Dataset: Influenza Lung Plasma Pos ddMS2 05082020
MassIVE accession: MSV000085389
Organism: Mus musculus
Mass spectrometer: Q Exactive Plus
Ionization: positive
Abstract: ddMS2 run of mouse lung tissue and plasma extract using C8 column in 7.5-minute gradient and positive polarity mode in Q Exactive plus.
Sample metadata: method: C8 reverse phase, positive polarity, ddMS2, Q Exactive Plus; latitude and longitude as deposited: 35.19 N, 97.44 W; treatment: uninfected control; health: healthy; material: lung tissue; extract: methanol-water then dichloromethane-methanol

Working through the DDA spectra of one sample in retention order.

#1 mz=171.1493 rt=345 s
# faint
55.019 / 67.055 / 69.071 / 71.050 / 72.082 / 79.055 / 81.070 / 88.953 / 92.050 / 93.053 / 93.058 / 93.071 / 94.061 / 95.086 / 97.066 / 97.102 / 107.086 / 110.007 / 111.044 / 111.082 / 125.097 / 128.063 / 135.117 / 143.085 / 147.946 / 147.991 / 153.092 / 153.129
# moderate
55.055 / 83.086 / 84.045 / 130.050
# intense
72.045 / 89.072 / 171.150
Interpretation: Likely formula C9H18N2O ([M+H]+, ion C9H19N2O+). Confidence 0.91.
Assigned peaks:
  55.055: C4H7+ loss of C5H12N2O
  69.071: C5H9+ loss of C4H10N2O
  72.045: C3H6NO+ loss of C6H13N
  83.086: C6H11+ loss of C3H8N2O
  84.045: C4H6NO+ loss of C5H13N
  89.072: C3H9N2O+ loss of C6H10
  93.071: C7H9+ loss of C2H10N2O
  97.066: C6H9O+ loss of C3H10N2
  107.086: C8H11+ loss of CH8N2O
  171.150: C9H19N2O+ precursor
Chance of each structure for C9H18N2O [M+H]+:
  3-Cyclohexyl-1,1-dimethylurea, CN(C)C(=O)NC1CCCCC1: 10%
  none of these: 90%

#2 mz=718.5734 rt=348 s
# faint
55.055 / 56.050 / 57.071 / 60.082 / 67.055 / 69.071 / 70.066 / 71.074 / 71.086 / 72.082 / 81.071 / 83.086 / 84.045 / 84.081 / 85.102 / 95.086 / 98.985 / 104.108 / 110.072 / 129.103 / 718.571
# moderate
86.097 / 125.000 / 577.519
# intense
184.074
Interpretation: Level 3: PC O-32:1 | C40H80NO7P | [M+H]+.
Assigned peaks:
  60.082: C3H10N+
  70.066: C4H8N+
  84.081: C5H10N+
  86.097: C5H12N+
  125.000: C2H6O4P+
  184.074: C5H15NO4P+
  718.571: C40H81NO7P+ precursor

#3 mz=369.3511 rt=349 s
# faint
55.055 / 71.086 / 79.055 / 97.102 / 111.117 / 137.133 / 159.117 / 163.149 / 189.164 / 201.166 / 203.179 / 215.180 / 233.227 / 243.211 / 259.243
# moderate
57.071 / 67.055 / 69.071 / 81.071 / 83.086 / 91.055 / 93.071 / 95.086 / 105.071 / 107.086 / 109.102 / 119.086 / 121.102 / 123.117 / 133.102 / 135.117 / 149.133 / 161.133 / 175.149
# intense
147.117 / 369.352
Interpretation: Composition C27H45+; not identified further. Likely class: Steroids and steroid derivatives. Confidence 1.00.
Assigned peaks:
  55.055: C4H7+
  57.071: C4H9+
  67.055: C5H7+
  69.071: C5H9+
  71.086: C5H11+
  79.055: C6H7+
  81.071: C6H9+
  83.086: C6H11+
  91.055: C7H7+
  93.071: C7H9+
  95.086: C7H11+
  97.102: C7H13+
  105.071: C8H9+
  107.086: C8H11+
  109.102: C8H13+
  111.117: C8H15+
  119.086: C9H11+
  121.102: C9H13+
  123.117: C9H15+
  133.102: C10H13+
  135.117: C10H15+
  137.133: C10H17+
  147.117: C11H15+
  149.133: C11H17+
  159.117: C12H15+
  161.133: C12H17+
  163.149: C12H19+
  175.149: C13H19+ loss of C14H26
  189.164: C14H21+ loss of C13H24
  201.166: C15H21+ loss of C12H24
  215.180: C16H23+ loss of C11H22
  233.227: C17H29+ loss of C10H16
  259.243: C19H31+ loss of C8H14
  369.352: C27H45+ precursor

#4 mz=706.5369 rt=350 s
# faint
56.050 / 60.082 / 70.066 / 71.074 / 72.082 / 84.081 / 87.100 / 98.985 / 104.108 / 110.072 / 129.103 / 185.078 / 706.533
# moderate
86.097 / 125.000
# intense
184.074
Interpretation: Level 3: PC 30:0 | C38H76NO8P | [M+H]+. Sum composition; the individual chains are not resolved.
Assigned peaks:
  60.082: C3H10N+
  70.066: C4H8N+
  86.097: C5H12N+
  125.000: C2H6O4P+
  184.074: C5H15NO4P+

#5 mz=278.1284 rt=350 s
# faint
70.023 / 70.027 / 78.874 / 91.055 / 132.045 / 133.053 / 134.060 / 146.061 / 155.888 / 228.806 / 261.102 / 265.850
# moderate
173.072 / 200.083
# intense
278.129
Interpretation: Coelenteramine, Nc1ncc(-c2ccc(O)cc2)nc1Cc1ccccc1 or a close isomer (C17H15N3O, [M+H]+). Confidence 0.93.
Assigned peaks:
  91.055: C7H7+ loss of C10H9N3O
  132.045: C8H6NO+ loss of C9H10N2
  133.053: C8H7NO+•
  134.060: C8H8NO+ loss of C9H8N2
  146.061: C9H8NO+ loss of C8H8N2
  173.072: C10H9N2O+ loss of C7H7N
  200.083: C11H10N3O+ loss of C6H6
  278.129: C17H16N3O+ precursor
Chance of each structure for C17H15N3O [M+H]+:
  Coelenteramine, Nc1ncc(-c2ccc(O)cc2)nc1Cc1ccccc1: 42%
  none of these: 58%
